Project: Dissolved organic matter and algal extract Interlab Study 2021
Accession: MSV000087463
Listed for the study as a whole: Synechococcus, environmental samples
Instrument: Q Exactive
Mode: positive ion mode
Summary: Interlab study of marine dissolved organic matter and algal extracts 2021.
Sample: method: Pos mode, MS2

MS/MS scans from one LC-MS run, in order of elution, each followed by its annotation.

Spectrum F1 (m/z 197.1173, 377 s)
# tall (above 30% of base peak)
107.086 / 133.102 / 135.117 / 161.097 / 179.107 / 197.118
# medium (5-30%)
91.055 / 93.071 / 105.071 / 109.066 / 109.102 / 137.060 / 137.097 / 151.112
Neutral formula C11H16O3 ([M+H]+); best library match Loliolide, SMILES CC1(C)CC(O)CC2(C)OC(=O)C=C12. (Organoheterocyclic compounds / Benzofurans).
Peaks: m/z 91.055 C7H7+; m/z 93.071 C7H9+; m/z 105.071 C8H9+; m/z 107.086 C8H11+; m/z 109.066 C7H9O+; m/z 109.102 C8H13+; m/z 135.117 C10H15+; m/z 137.060 C8H9O2+; m/z 137.097 C9H13O+; m/z 151.112 C10H15O+; m/z 161.097 C11H13O+; m/z 179.107 C11H15O2+; m/z 197.118 precursor

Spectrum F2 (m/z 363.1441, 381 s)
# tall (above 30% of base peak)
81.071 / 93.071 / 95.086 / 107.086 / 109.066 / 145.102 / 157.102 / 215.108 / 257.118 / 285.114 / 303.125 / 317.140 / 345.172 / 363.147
Composition C19H23O7+; not identified further.
Peaks: m/z 81.071 C6H9+; m/z 93.071 C7H9+; m/z 95.086 C7H11+; m/z 107.086 C8H11+; m/z 109.066 C7H9O+; m/z 157.102 C12H13+; m/z 215.108 C14H15O2+; m/z 257.118 C16H17O3+; m/z 285.114 C17H17O4+; m/z 303.125 C17H19O5+; m/z 317.140 C18H21O5+; m/z 363.147 precursor

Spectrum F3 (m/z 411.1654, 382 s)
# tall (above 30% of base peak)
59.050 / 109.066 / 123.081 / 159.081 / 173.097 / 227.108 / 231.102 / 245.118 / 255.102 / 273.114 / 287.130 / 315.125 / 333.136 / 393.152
Ion C20H27O9+, likely [M+H]+ of C20H26O9; structure open.
Peaks: m/z 59.050 C3H7O+; m/z 109.066 C7H9O+; m/z 159.081 C11H11O+; m/z 173.097 C12H13O+; m/z 227.108 C15H15O2+; m/z 245.118 C15H17O3+; m/z 273.114 C16H17O4+; m/z 287.130 C17H19O4+; m/z 315.125 C18H19O5+; m/z 333.136 C18H21O6+

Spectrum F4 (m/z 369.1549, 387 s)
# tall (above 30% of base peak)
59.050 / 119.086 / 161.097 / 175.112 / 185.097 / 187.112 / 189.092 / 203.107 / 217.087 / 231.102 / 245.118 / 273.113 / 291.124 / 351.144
Ion C18H25O8+, likely [M+H]+ of C18H24O8; structure open.
Peaks: m/z 59.050 C3H7O+; m/z 119.086 C9H11+; m/z 161.097 C11H13O+; m/z 175.112 C12H15O+; m/z 185.097 C13H13O+; m/z 187.112 C13H15O+; m/z 189.092 C12H13O2+; m/z 203.107 C13H15O2+; m/z 217.087 C13H13O3+; m/z 231.102 C14H15O3+; m/z 245.118 C15H17O3+; m/z 273.113 C16H17O4+; m/z 291.124 C16H19O5+

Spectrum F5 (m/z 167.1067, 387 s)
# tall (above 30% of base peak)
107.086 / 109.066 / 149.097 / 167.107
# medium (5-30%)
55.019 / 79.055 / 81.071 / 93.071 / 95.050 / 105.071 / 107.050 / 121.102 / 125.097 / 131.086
Composition C10H15O2+; not identified further.
Peaks: m/z 55.019 C3H3O+; m/z 79.055 C6H7+; m/z 81.071 C6H9+; m/z 93.071 C7H9+; m/z 95.050 C6H7O+; m/z 105.071 C8H9+; m/z 107.050 C7H7O+; m/z 107.086 C8H11+; m/z 109.066 C7H9O+; m/z 125.097 C8H13O+; m/z 131.086 C10H11+; m/z 149.097 C10H13O+; m/z 167.107 precursor
